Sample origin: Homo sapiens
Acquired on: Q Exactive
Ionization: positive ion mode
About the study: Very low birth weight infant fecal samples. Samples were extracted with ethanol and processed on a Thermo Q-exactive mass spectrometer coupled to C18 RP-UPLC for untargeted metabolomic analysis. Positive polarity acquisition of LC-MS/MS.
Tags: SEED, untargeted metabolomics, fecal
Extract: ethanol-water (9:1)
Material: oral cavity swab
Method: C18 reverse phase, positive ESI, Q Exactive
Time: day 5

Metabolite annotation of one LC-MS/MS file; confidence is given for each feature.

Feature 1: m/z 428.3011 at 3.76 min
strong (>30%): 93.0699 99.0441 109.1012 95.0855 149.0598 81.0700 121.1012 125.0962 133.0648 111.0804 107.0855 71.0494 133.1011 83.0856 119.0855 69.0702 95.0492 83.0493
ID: Ion formula C23H42NO6+; adduct and structure open. Estimated probability 0.96.
Assigned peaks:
149.0598 C9H9O2+
133.1011 C10H13+
133.0648 C9H9O+
119.0855 C9H11+
111.0804 C7H11O+
109.1012 C8H13+
107.0855 C8H11+
99.0441 C5H7O2+
95.0855 C7H11+
95.0492 C6H7O+
93.0699 C7H9+
83.0856 C6H11+
83.0493 C5H7O+
81.0700 C6H9+
71.0494 C4H7O+
69.0702 C5H9+

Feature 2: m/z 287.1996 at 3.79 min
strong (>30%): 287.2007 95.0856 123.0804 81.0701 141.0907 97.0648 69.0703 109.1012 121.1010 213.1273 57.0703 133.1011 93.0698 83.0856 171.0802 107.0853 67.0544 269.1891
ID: Ion formula C19H27O2+; adduct and structure open. Estimated probability 0.98.
Assigned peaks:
287.2007 C19H27O2+ (precursor)
269.1891 C19H25O+ (loss of H2O)
213.1273 C15H17O+ (loss of C4H10O)
171.0802 C12H11O+
141.0907 C8H13O2+
133.1011 C10H13+
109.1012 C8H13+
107.0853 C8H11+
97.0648 C6H9O+
95.0856 C7H11+
93.0698 C7H9+
83.0856 C6H11+
81.0701 C6H9+
69.0703 C5H9+
67.0544 C5H7+
57.0703 C4H9+

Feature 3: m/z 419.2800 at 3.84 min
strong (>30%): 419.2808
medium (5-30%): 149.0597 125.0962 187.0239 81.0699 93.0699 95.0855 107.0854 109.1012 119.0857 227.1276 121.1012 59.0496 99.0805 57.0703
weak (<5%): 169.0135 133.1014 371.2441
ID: Ion formula C25H39O5+; adduct and structure open. Estimated probability 0.96.
Assigned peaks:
419.2808 C25H39O5+ (precursor)
227.1276 C12H19O4+
169.0135 C7H5O5+
149.0597 C9H9O2+
133.1014 C10H13+
119.0857 C9H11+
109.1012 C8H13+
107.0854 C8H11+
99.0805 C6H11O+
95.0855 C7H11+
93.0699 C7H9+
81.0699 C6H9+
59.0496 C3H7O+
57.0703 C4H9+

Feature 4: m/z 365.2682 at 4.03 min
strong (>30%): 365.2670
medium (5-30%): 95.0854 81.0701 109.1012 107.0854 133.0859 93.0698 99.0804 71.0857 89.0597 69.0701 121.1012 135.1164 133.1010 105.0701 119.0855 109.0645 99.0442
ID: C22H37O4+; most likely C22H36O4 as [M+H]+. No structure assigned. Estimated probability 0.91.
Assigned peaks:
365.2670 C22H37O4+ (precursor)
135.1164 C10H15+
133.1010 C10H13+
119.0855 C9H11+
109.1012 C8H13+
109.0645 C7H9O+
107.0854 C8H11+
105.0701 C8H9+
99.0804 C6H11O+
99.0442 C5H7O2+
95.0854 C7H11+
93.0698 C7H9+
81.0701 C6H9+
71.0857 C5H11+
69.0701 C5H9+

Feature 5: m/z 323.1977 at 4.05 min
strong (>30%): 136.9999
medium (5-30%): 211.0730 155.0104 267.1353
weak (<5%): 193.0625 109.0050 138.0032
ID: Ion formula C17H32KO3+; adduct and structure open. This ion alone may not settle the call. Estimated probability 0.93.
Assigned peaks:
267.1353 C13H24KO3+ (loss of C4H8)
211.0730 C9H16KO3+
193.0625 C9H14KO2+
155.0104 C5H8KO3+
136.9999 C5H6KO2+

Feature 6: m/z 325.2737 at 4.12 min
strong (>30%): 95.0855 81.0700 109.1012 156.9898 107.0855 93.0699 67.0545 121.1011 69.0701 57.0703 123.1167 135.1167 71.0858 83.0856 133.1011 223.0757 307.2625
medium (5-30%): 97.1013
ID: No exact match. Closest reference: FA 20:3;O2 ([M+H]+ 339.2530), shifted by -13.9793 (+H2 -O). (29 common, 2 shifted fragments) Ion C20H37O3+, neutral C20H36O3. The link is tentative.
Assigned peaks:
135.1167 C10H15+
133.1011 C10H13+
123.1167 C9H15+
109.1012 C8H13+
107.0855 C8H11+
97.1013 C7H13+
95.0855 C7H11+
93.0699 C7H9+
83.0856 C6H11+
81.0700 C6H9+
71.0858 C5H11+
69.0701 C5H9+
67.0545 C5H7+
57.0703 C4H9+

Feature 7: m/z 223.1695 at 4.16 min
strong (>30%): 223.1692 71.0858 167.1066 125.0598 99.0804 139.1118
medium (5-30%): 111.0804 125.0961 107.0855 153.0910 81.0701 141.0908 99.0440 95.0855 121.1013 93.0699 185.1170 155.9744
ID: Ion formula C14H23O2+; adduct and structure open. Estimated probability 0.99.
Assigned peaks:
223.1692 C14H23O2+ (precursor)
167.1066 C10H15O2+ (loss of C4H8)
153.0910 C9H13O2+ (loss of C5H10)
141.0908 C8H13O2+ (loss of C6H10)
139.1118 C9H15O+ (loss of C5H8O)
125.0598 C7H9O2+ (loss of C7H14)
111.0804 C7H11O+
107.0855 C8H11+
99.0804 C6H11O+
99.0440 C5H7O2+
95.0855 C7H11+
93.0699 C7H9+
81.0701 C6H9+
71.0858 C5H11+

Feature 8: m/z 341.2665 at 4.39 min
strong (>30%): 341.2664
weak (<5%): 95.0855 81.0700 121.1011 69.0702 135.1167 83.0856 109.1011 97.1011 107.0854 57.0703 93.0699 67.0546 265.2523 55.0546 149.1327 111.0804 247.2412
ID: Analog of MG 18:1; mass difference -16.0313, -CH4. 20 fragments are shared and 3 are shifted. Likely C20H36O4, observed as [M+H]+. The formula is firmer than the structure.
Assigned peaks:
341.2664 C20H37O4+ (precursor)
265.2523 C18H33O+ (loss of C2H4O3)
247.2412 C18H31+ (loss of C2H6O4)
149.1327 C11H17+
135.1167 C10H15+
111.0804 C7H11O+
109.1011 C8H13+
107.0854 C8H11+
97.1011 C7H13+
95.0855 C7H11+
93.0699 C7H9+
83.0856 C6H11+
81.0700 C6H9+
69.0702 C5H9+
67.0546 C5H7+
57.0703 C4H9+
55.0546 C4H7+
